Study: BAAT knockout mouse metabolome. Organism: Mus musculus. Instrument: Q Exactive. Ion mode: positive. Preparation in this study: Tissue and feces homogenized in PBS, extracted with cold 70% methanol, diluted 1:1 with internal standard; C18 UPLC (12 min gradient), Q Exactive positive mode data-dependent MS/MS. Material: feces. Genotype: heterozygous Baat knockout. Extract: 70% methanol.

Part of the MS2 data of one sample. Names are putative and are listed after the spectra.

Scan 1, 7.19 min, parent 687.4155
55.0544=68 C4H7+, 70.8898=40, 81.0764=40, 86.0963=999 C5H12N+, 111.9805=49, 116.0704=116 C5H10NO2+, 156.0193=45, 186.1488=131 C10H20NO2+, 196.1333=547 C11H18NO2+, 214.1434=362 C11H20NO3+, 244.1184=70 C11H18NO5+, 344.1691=50, 406.8897=57, 670.3877=186
Scan 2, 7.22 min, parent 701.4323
55.0543=51 C4H7+, 86.0963=999 C5H12N+, 112.0757=147, 130.0863=149 C6H12NO2+, 132.1017=91, 167.0553=37, 186.1488=162 C10H20NO2+, 194.1174=79, 196.1330=376 C11H18NO2+, 214.1437=518 C11H20NO3+, 225.0428=39, 239.0940=29, 240.1233=35 C12H18NO4+, 258.1333=77 C12H20NO5+, 358.1876=33, 494.6046=29, 571.3185=37, 684.4042=146 C34H58N3O11+ loss of NH3
Scan 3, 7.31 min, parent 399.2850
55.0544=66 C4H7+, 57.0700=41 C4H9+, 69.0698=71 C5H9+, 70.0287=124 C3H4NO+, 71.0855=51 C5H11+, 74.9375=40, 83.0856=40, 95.0857=32, 115.9642=55, 116.0341=432 C4H6NO3+, 117.9592=42, 119.0858=37, 145.0606=999 C5H9N2O3+, 186.0121=33, 187.0716=31, 201.1024=30, 381.2738=177 C21H37N2O4+ loss of H2O, 399.2836=193 C21H39N2O5+ (precursor)
Scan 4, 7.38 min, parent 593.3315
55.0545=36, 108.0806=41 C7H10N+, 180.1018=463 C10H14NO2+, 211.2046=36, 242.1404=55, 273.1592=85 C16H21N2O2+, 299.1401=85, 301.1543=999 C17H21N2O3+, 302.1576=105, 305.1843=41, 315.1378=43 C22H19O2+, 319.9717=32, 438.0146=36, 467.2375=102, 468.2440=61, 561.0755=39, 571.6231=34, 593.3301=125 C33H45N4O6+ (precursor)
Scan 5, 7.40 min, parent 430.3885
57.0700=182 C4H9+, 69.0700=41 C5H9+, 71.0855=102 C5H11+, 85.1011=45 C6H13+, 117.8938=38, 133.0641=37, 189.1819=37, 198.8464=35, 311.2585=70, 311.2940=999 C20H39O2+, 323.1449=38, 430.3905=505 C25H52NO4+ (precursor)
Scan 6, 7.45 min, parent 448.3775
55.0545=106 C4H7+, 57.0702=43 C4H9+, 62.0601=178 C2H8NO+, 67.0545=44 C5H7+, 69.0699=114 C5H9+, 76.9475=40, 81.0697=117 C6H9+, 83.0855=73 C6H11+, 87.8838=46, 137.0597=999 C8H9O2+, 149.0602=46 C9H9O2+, 151.0749=77 C9H11O2+, 159.8620=54, 163.0747=117 C10H11O2+, 177.0908=124 C11H13O2+, 226.0598=38, 303.2309=64 C20H31O2+, 387.3249=262 C26H43O2+ loss of C2H7NO
Scan 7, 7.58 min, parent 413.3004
70.0287=109 C3H4NO+, 83.0851=61 C6H11+, 93.0994=54, 97.1008=65 C7H13+, 98.9839=52, 116.0341=611 C4H6NO3+, 145.0608=999 C5H9N2O3+, 261.0147=62, 376.0515=71, 377.0067=63, 395.2903=168 C22H39N2O4+ loss of H2O, 413.3008=191 C22H41N2O5+ (precursor)
Scan 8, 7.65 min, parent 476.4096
55.0545=96 C4H7+, 62.0601=138 C2H8NO+, 67.0541=54 C5H7+, 69.0698=71 C5H9+, 70.0733=48, 81.0698=88 C6H9+, 137.0596=999 C8H9O2+, 163.0749=150 C10H11O2+, 326.2686=73 C19H36NO3+, 359.2938=62 C24H39O2+, 415.3576=256 C28H47O2+ loss of C2H7NO
Scan 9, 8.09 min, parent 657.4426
55.0544=36 C4H7+, 79.9842=29, 86.0964=999 C5H12N+, 91.0598=28, 125.8600=28, 136.0803=33, 186.1490=208 C10H20NO2+, 196.1332=619 C11H18NO2+, 214.1438=351 C11H20NO3+, 314.1975=79, 381.8360=35, 640.4167=265 C33H58N3O9+ loss of NH3
Scan 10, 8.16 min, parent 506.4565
55.0545=24, 57.0700=33, 62.0602=117 C2H8NO+, 69.0699=23, 71.0853=16, 81.0698=19, 85.1011=15, 97.1012=11, 109.0645=35, 137.0597=999 C8H9O2+, 138.0627=10, 188.9355=11, 239.7621=11, 445.4035=362 C30H53O2+ loss of C2H7NO
Scan 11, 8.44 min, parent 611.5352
55.0544=52, 57.0701=28, 69.0699=52, 70.0651=999 C4H8N+, 71.0491=30, 81.0699=35, 83.0854=42, 97.0759=28, 97.1009=36, 115.0866=738 C5H11N2O+, 116.0705=159 C5H10NO2+, 133.0971=30 C5H13N2O2+, 237.2208=30 C16H29O+, 351.2999=161 C21H39N2O2+, 352.2833=36 C21H38NO3+, 369.3105=96 C21H41N2O3+, 593.5239=33, 611.5350=275 C36H71N2O5+ (precursor)
Scan 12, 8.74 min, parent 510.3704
57.0698=50, 69.0698=89 C5H9+, 71.0858=61 C5H11+, 75.9007=49, 81.0698=163 C6H9+, 93.0695=79 C7H9+, 95.0854=121 C7H11+, 105.0696=130 C8H9+, 107.0852=64 C8H11+, 109.1009=112 C8H13+, 119.0850=62 C9H11+, 121.1016=84 C9H13+, 142.0263=999 C2H9NO4P+, 147.1167=138 C11H15+, 161.1324=145 C12H17+, 236.8713=62, 369.3502=220 C27H45+, 451.9718=63

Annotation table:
1 (687.4155): C33H59N4O11+; most likely C33H55N3O11 as [M+NH4]+. No structure assigned. Class: Peptidomimetics. (p = 0.90).
Candidates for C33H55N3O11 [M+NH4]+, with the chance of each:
- CC(C)C1OC(=O)C(C(C)C)N(C)C(=O)C(C(C)C)OC(=O)C(C(C)C(=O)O)N(C)C(=O)C(C(C)C)OC(=O)C(C(C)C)N(C)C1=O (in silico) (20%)
- CC(C)C1OC(=O)C(C(C)C)N(C)C(=O)C(C(C)C)OC(=O)C(C(C)C)N(C)C(=O)C(C(C)C(=O)O)OC(=O)C(C(C)C)N(C)C1=O (in silico) (3%)
- something else (77%)
2 (701.4323): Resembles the [M+NH4]+ spectrum of Enniatin B (CC(C)C1OC(=O)C(C(C)C)N(C)C(=O)C(C(C)C)OC(=O)C(C(C)C)N(C)C(=O)C(C(C)C)OC(=O)C(C(C)C)N(C)C1=O, m/z 657.4433); the precursor differs by +CO2. So [M+NH4]+ of C34H57N3O11. The scaffold is a hypothesis.
3 (399.2850): Ion formula C21H39N2O5+; adduct and structure open. Class: Carboxylic acids and derivatives.
4 (593.3315): C33H45N4O6+; most likely C33H44N4O6 as [M+H]+. No structure assigned. Class: Tetrapyrroles and derivatives.
Candidates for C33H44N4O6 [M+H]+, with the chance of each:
- Urobilinogen, CCC1=C(C)C(Cc2[nH]c(Cc3[nH]c(CC4NC(=O)C(C)=C4CC)c(C)c3CCC(=O)O)c(CCC(=O)O)c2C)NC1=O (45%)
- something else (55%)
5 (430.3885): Ion formula C25H52NO4+; adduct and structure open. (p = 0.93).
Candidates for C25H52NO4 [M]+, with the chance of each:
- bis(2-hydroxyethyl)-methyl-(2-octadecanoyloxyethyl)azanium, CCCCCCCCCCCCCCCCCC(=O)OCC[N+](C)(CCO)CCO (36%)
- something else (64%)
6 (448.3775): C28H50NO3+ fits the precursor and fragments; [M+H]+ of C28H49NO3. Structure not assigned.
7 (413.3004): Ion formula C22H41N2O5+; adduct and structure open. Class: Carboxylic acids and derivatives. (p = 0.99)
8 (476.4096): Tentative composition C30H54NO3+.
9 (657.4426): Level 2: Enniatin B | C33H57N3O9 | [M+NH4]+ | CC(C)C1OC(=O)C(C(C)C)N(C)C(=O)C(C(C)C)OC(=O)C(C(C)C)N(C)C(=O)C(C(C)C)OC(=O)C(C(C)C)N(C)C1=O. Class: Peptidomimetics.
10 (506.4565): Level 4: C32H60NO3+.
11 (611.5352): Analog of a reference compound (CCCCCCCCCCCCCCC(=O)OC(CCCCCCC)CCCCCCC(=O)NC(CCCN)C(=O)O); mass difference +14.0157, +CH2. So [M+H]+ of C36H70N2O5. The scaffold is a hypothesis.
12 (510.3704): [M+H]+ of C29H52NO4P; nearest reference CC(C)CCCC(C)C1CCC2C3CC=C4CC(OP(=O)(O)OCCN)CCC4(C)C3CCC12C, or a close isomer.
